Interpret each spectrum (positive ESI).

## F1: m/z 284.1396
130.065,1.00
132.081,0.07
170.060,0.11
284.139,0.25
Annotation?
Level 2: cyclo(L-Trp-L-Pro) | C16H17N3O2 | [M+H]+ | O=C1NC(Cc2c[nH]c3ccccc23)C(=O)N2CCCC12. Class: Organic acids and derivatives / Carboxylic acids and derivatives. Retention 4.0 min.
Peak formulas, by exact mass: m/z 130.065 C9H8N+ indolylmethyl (quinolinium); m/z 132.081 C9H10N+ (*Cc1c[nH]c2ccccc12); m/z 170.060 C11H8NO+; m/z 284.139 C16H18N3O2+ (precursor)

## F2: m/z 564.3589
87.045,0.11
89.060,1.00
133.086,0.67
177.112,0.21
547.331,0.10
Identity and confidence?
Level 2: dodecaethylene glycol | C24H50O13 | [M+NH4]+ | C(COCCOCCOCCOCCOCCO)OCCOCCOCCOCCOCCOCCO Stereochemistry is not determined. (Organooxygen compounds). Retention 3.6 min.
Peak formulas, by exact mass: m/z 87.045 C4H7O2+; m/z 89.060 C4H9O2+ (*CCOCCO); m/z 133.086 C6H13O3+ (*CCOCCOCCO); m/z 177.112 C8H17O4+ (*CCOCCOCCOCCO); m/z 547.331 C24H51O13+ (loss of NH3)

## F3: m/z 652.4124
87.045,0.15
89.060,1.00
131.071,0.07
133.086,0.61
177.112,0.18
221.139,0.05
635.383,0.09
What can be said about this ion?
Level 3: C28H58O15 | [M+NH4]+ | HO-PEG14-OH or isomer | OCCOCCOCCOCCOCCOCCOCCOCCOCCOCCOCCOCCOCCOCCO. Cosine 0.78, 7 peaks. Retention 3.8 min.
Peak formulas, by exact mass: m/z 87.045 C4H7O2+; m/z 89.060 C4H9O2+; m/z 131.071 C6H11O3+; m/z 133.086 C6H13O3+; m/z 177.112 C8H17O4+; m/z 221.139 C10H21O5+

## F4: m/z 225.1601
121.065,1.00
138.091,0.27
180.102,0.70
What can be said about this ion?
Ion formula C12H21N2O2+; adduct and structure open. Likely class: Phenols. Estimated probability 1.00. Retention 2.9 min.
Peak formulas, by exact mass: m/z 121.065 C8H9O+; m/z 138.091 C8H12NO+ (loss of C4H9NO); m/z 180.102 C10H14NO2+ (loss of C2H7N)
Chance of each structure for C12H17NO2 [M+NH4]+: C4 0 N-Acyl Tyramine, CCCC(=O)NCCc1ccc(O)cc1 (0.20); not listed (0.80)

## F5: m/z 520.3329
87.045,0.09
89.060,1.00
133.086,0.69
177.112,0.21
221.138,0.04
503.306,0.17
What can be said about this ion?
[M+NH4]+, C22H46O12, OCCOCCOCCOCCOCCOCCOCCOCCOCCOCCOCCO, undecaethylene glycol [level 2]. Retention 3.5 min.
Peak formulas, by exact mass: m/z 87.045 C4H7O2+; m/z 89.060 C4H9O2+ (*CCOCCO); m/z 133.086 C6H13O3+ (*CCOCCOCCO); m/z 177.112 C8H17O4+ (*CCOCCOCCOCCO); m/z 221.138 C10H21O5+ (*CCOCCOCCOCCOCCO); m/z 503.306 C22H47O12+ (loss of NH3)

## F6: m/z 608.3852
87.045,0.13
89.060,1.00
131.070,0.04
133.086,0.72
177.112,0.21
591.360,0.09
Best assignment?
Formula C26H54O14, ion [M+NH4]+. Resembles HO-PEG13-OH (C(O)COCCOCCOCCOCCOCCOCCOCCOCCOCCOCCOCCOCCO) but not peak for peak; possibly an isomer. Retention 3.7 min.
Peak formulas, by exact mass: m/z 87.045 C4H7O2+; m/z 89.060 C4H9O2+; m/z 133.086 C6H13O3+; m/z 177.112 C8H17O4+

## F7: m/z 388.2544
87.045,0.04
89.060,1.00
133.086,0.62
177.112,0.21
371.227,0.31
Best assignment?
Octaethylene glycol, OCCOCCOCCOCCOCCOCCOCCOCCO; C16H34O9, [M+NH4]+. No standard was run. Likely class: Organooxygen compounds. Estimated probability 0.91. Retention 3.1 min.
Peak formulas, by exact mass: m/z 87.045 C4H7O2+; m/z 89.060 C4H9O2+ (*CCOCCO); m/z 133.086 C6H13O3+ (*CCOCCOCCO); m/z 177.112 C8H17O4+ (*CCOCCOCCOCCO); m/z 371.227 C16H35O9+ (loss of NH3)
Chance of each structure for C16H34O9 [M+NH4]+: Octaethylene glycol, OCCOCCOCCOCCOCCOCCOCCOCCO (0.91); not listed (0.09)

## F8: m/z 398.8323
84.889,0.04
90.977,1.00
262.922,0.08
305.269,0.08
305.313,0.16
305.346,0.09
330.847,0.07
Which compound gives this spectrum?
Unknown. Retention 3.3 min.

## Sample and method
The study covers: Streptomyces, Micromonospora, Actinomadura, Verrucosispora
Acquired on: Q Exactive
Study design: Marine actinomycete strains isolated from sediments were cultured under identical conditions and their ethyl acetate crude extracts profiled by untargeted LC-MS/MS. The study compares metabolite profiles across strains and genera to assess the influence of taxonomy.
Method: Q Exactive, C18, positive mode
Time: 7 days
Strain: PTE-073
Medium: medium A1
Extract: ethyl acetate
Material: bacterial culture crude extract
Study: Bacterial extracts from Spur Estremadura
